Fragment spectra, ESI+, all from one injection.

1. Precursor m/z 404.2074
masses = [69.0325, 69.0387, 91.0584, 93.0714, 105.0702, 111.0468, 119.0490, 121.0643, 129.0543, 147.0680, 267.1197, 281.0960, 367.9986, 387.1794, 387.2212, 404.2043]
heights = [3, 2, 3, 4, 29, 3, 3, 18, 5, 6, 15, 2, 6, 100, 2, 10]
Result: Ion C22H30NO6+, likely [M+NH4]+ of C22H26O6; structure open. RT = 0.5 min.
Possible structures for C22H26O6 [M+NH4]+ (probability): 47% Cc1ccc(C2OC3COC(c4ccc(C)cc4)OC3C(C(O)CO)O2)cc1 | 6% Cc1cccc(C2OC3COC(c4cccc(C)c4)OC3C(C(O)CO)O2)c1 | 5% Cc1ccccc1C1OC2COC(c3ccccc3C)OC2C(C(O)CO)O1 | 4% Cc1ccc(C2OCC(C3OC(c4ccc(C)cc4)OC3C(O)CO)O2)cc1 | 38% not listed
Annotated peaks: m/z 404.2043 C22H30NO6+ precursor | m/z 387.1794 C22H27O6+ loss of NH3 | m/z 129.0543 C6H9O3+ | m/z 121.0643 C8H9O+ | m/z 105.0702 C8H9+

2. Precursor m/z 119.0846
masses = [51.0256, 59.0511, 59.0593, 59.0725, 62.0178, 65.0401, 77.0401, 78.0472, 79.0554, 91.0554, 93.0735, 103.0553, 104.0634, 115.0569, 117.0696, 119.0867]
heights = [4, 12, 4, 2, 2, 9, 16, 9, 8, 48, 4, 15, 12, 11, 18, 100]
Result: Composition C9H11+; not identified further. Likely class: Benzene and substituted derivatives. RT = 0.6 min.
Annotated peaks: m/z 119.0867 C9H11+ precursor | m/z 103.0553 C8H7+ loss of CH4 | m/z 91.0554 C7H7+ loss of C2H4 | m/z 79.0554 C6H7+ loss of C3H4 | m/z 78.0472 C6H6+•

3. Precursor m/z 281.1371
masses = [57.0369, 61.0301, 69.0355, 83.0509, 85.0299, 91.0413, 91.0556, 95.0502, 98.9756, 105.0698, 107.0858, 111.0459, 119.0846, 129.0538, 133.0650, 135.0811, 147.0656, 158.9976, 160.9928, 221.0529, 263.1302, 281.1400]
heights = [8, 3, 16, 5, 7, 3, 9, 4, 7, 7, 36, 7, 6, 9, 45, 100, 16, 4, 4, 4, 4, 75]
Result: Composition C15H21O5+; not identified further. RT = 0.7 min.
Annotated peaks: m/z 281.1400 C15H21O5+ precursor | m/z 147.0656 C6H11O4+ | m/z 135.0811 C9H11O+ | m/z 133.0650 C9H9O+ | m/z 129.0538 C6H9O3+ | m/z 119.0846 C9H11+ | m/z 107.0858 C8H11+ | m/z 105.0698 C8H9+ | m/z 95.0502 C6H7O+

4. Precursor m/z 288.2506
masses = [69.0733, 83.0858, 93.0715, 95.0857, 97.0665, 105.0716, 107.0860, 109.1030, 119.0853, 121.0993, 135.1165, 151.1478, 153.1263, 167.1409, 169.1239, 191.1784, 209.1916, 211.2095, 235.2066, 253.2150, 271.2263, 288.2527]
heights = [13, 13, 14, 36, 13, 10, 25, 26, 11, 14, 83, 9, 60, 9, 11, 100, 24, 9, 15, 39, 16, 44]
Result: Composition C16H34NO3+; not identified further. RT = 0.8 min.
Annotated peaks: m/z 288.2527 C16H34NO3+ precursor | m/z 271.2263 C16H31O3+ loss of NH3 | m/z 253.2150 C16H29O2+ loss of H2O + NH3 | m/z 235.2066 C16H27O+ loss of 2 H2O + NH3 | m/z 209.1916 C14H25O+ loss of C2H9NO2 | m/z 191.1784 C14H23+ loss of C2H11NO3 | m/z 151.1478 C11H19+ | m/z 135.1165 C10H15+ | m/z 119.0853 C9H11+ | m/z 107.0860 C8H11+ | m/z 95.0857 C7H11+ | m/z 83.0858 C6H11+

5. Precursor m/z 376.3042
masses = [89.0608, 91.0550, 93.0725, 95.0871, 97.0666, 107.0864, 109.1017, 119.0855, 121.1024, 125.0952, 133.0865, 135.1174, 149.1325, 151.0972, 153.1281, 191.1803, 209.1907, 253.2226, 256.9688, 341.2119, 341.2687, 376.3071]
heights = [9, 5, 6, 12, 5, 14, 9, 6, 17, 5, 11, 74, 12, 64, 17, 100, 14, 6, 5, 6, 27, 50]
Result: Tentative composition C20H42NO5+. RT = 0.8 min.
Annotated peaks: m/z 376.3071 C20H42NO5+ precursor | m/z 341.2687 C20H37O4+ loss of H2O + NH3 | m/z 191.1803 C14H23+ | m/z 153.1281 C10H17O+ | m/z 151.0972 C6H15O4+ | m/z 149.1325 C11H17+ | m/z 135.1174 C10H15+ | m/z 125.0952 C8H13O+ | m/z 121.1024 C9H13+ | m/z 119.0855 C9H11+ | m/z 109.1017 C8H13+ | m/z 107.0864 C8H11+ | m/z 91.0550 C7H7+

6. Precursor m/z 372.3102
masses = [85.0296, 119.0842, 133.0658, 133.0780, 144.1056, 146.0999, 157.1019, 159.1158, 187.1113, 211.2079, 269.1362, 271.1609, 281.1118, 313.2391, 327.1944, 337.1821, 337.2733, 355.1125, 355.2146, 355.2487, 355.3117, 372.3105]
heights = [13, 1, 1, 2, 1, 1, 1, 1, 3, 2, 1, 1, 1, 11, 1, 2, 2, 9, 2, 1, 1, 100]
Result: Composition C21H42NO4+; not identified further. Likely class: Fatty Acyls. RT = 0.9 min.
Annotated peaks: m/z 372.3105 C21H42NO4+ precursor | m/z 337.2733 C21H37O3+ loss of H2O + NH3 | m/z 313.2391 C18H33O4+ loss of C3H9N | m/z 187.1113 C13H15O+ | m/z 159.1158 C12H15+ | m/z 157.1019 C12H13+ | m/z 133.0658 C9H9O+ | m/z 85.0296 C4H5O2+

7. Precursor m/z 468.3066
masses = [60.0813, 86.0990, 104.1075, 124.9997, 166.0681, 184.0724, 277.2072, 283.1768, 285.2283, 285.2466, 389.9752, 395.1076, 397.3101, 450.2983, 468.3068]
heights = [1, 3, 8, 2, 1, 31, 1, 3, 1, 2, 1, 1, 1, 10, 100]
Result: Level 3: LPC 14:0 | C22H46NO7P | [M+H]+. Branching and the place of the chain on the backbone are not determined. RT = 1.1 min.
Annotated peaks: m/z 468.3068 C22H47NO7P+ precursor | m/z 450.2983 C22H45NO6P+ loss of H2O | m/z 184.0724 C5H15NO4P+ | m/z 124.9997 C2H6O4P+ | m/z 104.1075 C5H14NO+

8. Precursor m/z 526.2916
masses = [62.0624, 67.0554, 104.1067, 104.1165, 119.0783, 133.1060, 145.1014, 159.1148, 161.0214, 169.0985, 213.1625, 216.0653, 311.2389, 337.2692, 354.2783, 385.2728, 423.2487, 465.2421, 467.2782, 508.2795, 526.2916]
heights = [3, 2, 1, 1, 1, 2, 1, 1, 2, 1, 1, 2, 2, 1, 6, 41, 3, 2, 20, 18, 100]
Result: Level 3: LPE 22:6 | C27H44NO7P | [M+H]+. RT = 1.3 min.
Annotated peaks: m/z 526.2916 C27H45NO7P+ precursor | m/z 508.2795 C27H43NO6P+ loss of H2O | m/z 467.2782 C25H42NO5P+• | m/z 465.2421 C25H38O6P+ loss of C2H7NO | m/z 423.2487 C20H40O7P+ | m/z 311.2389 C22H31O+ | m/z 161.0214 C2H10O6P+ | m/z 67.0554 C5H7+

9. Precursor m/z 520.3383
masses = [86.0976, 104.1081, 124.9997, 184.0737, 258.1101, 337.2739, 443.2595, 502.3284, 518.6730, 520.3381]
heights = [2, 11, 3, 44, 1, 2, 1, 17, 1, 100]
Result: Level 3: LPC 18:2 | C26H50NO7P | [M+H]+. Double-bond position and branching are not determined. RT = 1.4 min.
Annotated peaks: m/z 520.3381 C26H51NO7P+ precursor | m/z 502.3284 C26H49NO6P+ loss of H2O | m/z 337.2739 C21H37O3+ | m/z 184.0737 C5H15NO4P+ | m/z 124.9997 C2H6O4P+ | m/z 104.1081 C5H14NO+ | m/z 86.0976 C5H12N+

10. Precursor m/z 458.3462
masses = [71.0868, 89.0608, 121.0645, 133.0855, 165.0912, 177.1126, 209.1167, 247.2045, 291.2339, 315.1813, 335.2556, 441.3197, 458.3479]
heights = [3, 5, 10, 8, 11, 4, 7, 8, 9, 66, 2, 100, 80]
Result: Ion C25H48NO6+, likely [M+NH4]+ of C25H44O6; structure open. Likely class: Benzene and substituted derivatives. RT = 1.4 min.
Possible structures for C25H44O6 [M+NH4]+ (probability): 50% CCCCCCC(C)(C)c1ccc(OCCOCCOCCOCCOCCO)cc1 | 6% CCCCCCCCCc1ccc(OCCOCCOCCOCCOCCO)cc1 | 4% CCC(C)CCC(CC)c1ccc(OCCOCCOCCOCCOCCO)cc1 | 4% CCCCCC(C)(CC)c1ccc(OCCOCCOCCOCCOCCO)cc1 | 36% not listed
Annotated peaks: m/z 458.3479 C25H48NO6+ precursor | m/z 441.3197 C25H45O6+ loss of NH3 | m/z 315.1813 C16H27O6+ | m/z 247.2045 C17H27O+ | m/z 209.1167 C12H17O3+ | m/z 165.0912 C10H13O2+ | m/z 121.0645 C8H9O+

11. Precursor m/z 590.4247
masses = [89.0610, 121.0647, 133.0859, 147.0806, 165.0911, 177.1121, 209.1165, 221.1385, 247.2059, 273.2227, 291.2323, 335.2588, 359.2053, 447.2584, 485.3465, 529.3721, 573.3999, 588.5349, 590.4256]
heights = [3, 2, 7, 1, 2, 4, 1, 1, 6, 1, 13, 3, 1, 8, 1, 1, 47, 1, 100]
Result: Ion C31H60NO9+, likely [M+NH4]+ of C31H56O9; structure open. Likely class: Phenol ethers. RT = 1.5 min.
Possible structures for C31H56O9 [M+NH4]+ (probability): 43% CCCCCCCCCc1ccc(OCCOCCOCCOCCOCCOCCOCCOCCO)cc1 | 11% CCCCCCC(C)(C)c1ccc(OCCOCCOCCOCCOCCOCCOCCOCCO)cc1 | 4% CCCCC(CCCC)c1ccc(OCCOCCOCCOCCOCCOCCOCCOCCO)cc1 | 4% CCC(C)CCC(CC)c1ccc(OCCOCCOCCOCCOCCOCCOCCOCCO)cc1 | 38% not listed
Annotated peaks: m/z 590.4256 C31H60NO9+ precursor | m/z 573.3999 C31H57O9+ loss of NH3 | m/z 447.2584 C22H39O9+ | m/z 291.2323 C19H31O2+ | m/z 247.2059 C17H27O+ | m/z 165.0911 C10H13O2+

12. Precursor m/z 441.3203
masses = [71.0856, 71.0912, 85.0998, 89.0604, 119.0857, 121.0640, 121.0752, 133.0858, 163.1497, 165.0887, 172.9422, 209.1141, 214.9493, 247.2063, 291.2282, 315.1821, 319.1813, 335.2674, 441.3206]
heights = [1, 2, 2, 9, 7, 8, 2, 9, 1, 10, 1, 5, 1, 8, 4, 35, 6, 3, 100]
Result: Ion C25H45O6+, likely [M+H]+ of C25H44O6; structure open. Likely class: Benzene and substituted derivatives. RT = 1.5 min.
Possible structures for C25H44O6 [M+H]+ (probability): 23% CCCCCCC(C)(C)c1ccc(OCCOCCOCCOCCOCCO)cc1 | 22% CCCCCCCCCc1ccc(OCCOCCOCCOCCOCCO)cc1 | 55% not listed
Annotated peaks: m/z 441.3206 C25H45O6+ precursor | m/z 315.1821 C16H27O6+ | m/z 247.2063 C17H27O+ | m/z 121.0640 C8H9O+ | m/z 119.0857 C9H11+

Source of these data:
Source: Homo sapiens
Study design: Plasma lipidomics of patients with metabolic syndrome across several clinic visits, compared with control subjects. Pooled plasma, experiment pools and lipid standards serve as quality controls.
Material: plasma
Clinical group: metabolic syndrome
Time: visit 4
Title: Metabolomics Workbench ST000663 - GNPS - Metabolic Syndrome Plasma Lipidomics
